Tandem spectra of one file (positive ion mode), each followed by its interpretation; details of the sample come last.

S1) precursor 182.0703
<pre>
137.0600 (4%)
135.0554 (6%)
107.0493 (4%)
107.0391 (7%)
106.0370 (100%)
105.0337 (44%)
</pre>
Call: Unassigned. RT 0.5 min.

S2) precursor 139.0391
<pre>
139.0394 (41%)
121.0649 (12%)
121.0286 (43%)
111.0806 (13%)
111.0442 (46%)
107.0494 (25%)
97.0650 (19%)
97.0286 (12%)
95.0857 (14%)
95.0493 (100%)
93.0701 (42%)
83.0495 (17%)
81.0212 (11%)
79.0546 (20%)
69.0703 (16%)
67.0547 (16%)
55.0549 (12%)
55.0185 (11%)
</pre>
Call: Composition C7H7O3+; not identified further. RT 0.5 min.
Peaks: 139.0394: C7H7O3+ (precursor); 121.0286: C7H5O2+ (loss of H2O); 111.0442: C6H7O2+ (loss of CO); 97.0286: C5H5O2+ (loss of C2H2O); 95.0493: C6H7O+ (loss of CO2); 83.0495: C5H7O+ (loss of C2O2); 67.0547: C5H7+ (loss of C2O3); 55.0549: C4H7+ (loss of C3O3); 55.0185: C3H3O+ (loss of C4H4O2)

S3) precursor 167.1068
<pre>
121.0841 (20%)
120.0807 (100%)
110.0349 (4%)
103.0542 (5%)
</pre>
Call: No confident match or formula. RT 0.5 min.

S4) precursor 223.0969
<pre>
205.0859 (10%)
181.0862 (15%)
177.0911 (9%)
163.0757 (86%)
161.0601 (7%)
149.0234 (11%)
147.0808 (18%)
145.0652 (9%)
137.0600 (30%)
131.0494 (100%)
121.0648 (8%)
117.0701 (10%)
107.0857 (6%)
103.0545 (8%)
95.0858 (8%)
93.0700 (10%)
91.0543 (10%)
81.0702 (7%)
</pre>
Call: Composition C12H15O4+; not identified further. Possibly formed in the source. RT 0.4 min.
Peaks: 205.0859: C12H13O3+ (loss of H2O); 181.0862: C10H13O3+ (loss of C2H2O); 177.0911: C11H13O2+ (loss of CH2O2); 163.0757: C10H11O2+ (loss of C2H4O2); 161.0601: C10H9O2+ (loss of C2H6O2); 149.0234: C8H5O3+ (loss of C4H10O); 147.0808: C10H11O+ (loss of C2H4O3); 145.0652: C10H9O+ (loss of C2H6O3); 137.0600: C8H9O2+ (loss of C4H6O2); 131.0494: C9H7O+ (loss of C3H8O3); 121.0648: C8H9O+ (loss of C4H6O3); 117.0701: C9H9+ (loss of C3H6O4); 107.0857: C8H11+ (loss of C4H4O4); 103.0545: C8H7+ (loss of C4H8O4); 95.0858: C7H11+ (loss of C5H4O4); 93.0700: C7H9+ (loss of C5H6O4); 91.0543: C7H7+ (loss of C5H8O4); 81.0702: C6H9+ (loss of C6H6O4)

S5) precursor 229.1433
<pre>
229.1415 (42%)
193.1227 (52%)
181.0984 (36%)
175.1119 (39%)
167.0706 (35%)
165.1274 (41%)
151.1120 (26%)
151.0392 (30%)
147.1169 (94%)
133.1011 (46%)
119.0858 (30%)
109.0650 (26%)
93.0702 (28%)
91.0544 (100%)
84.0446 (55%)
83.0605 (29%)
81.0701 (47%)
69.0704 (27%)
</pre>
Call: Likely formula C12H20O4 ([M+H]+, ion C12H21O4+). RT 0.5 min.
Peaks: 229.1415: C12H21O4+ (precursor); 193.1227: C12H17O2+ (loss of 2 H2O); 175.1119: C12H15O+ (loss of 3 H2O); 167.0706: C9H11O3+ (loss of C3H10O); 165.1274: C11H17O+ (loss of CH2O2 + H2O); 151.1120: C10H15O+ (loss of C2H6O3); 147.1169: C11H15+ (loss of CH6O4); 133.1011: C10H13+ (loss of C2H8O4); 119.0858: C9H11+ (loss of C3H10O4); 109.0650: C7H9O+ (loss of C5H12O3); 93.0702: C7H9+ (loss of C5H12O4); 91.0544: C7H7+ (loss of C5H14O4); 81.0701: C6H9+ (loss of C6H12O4); 69.0704: C5H9+ (loss of C7H12O4)

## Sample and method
Source: Homo sapiens
Mass spectrometer: Q Exactive
This injection: material: urine; method: C18 positive ESI, Q Exactive; clinical group: healthy; extract: methanol
Data set: Amerindians UrbanizationGradient
Accession: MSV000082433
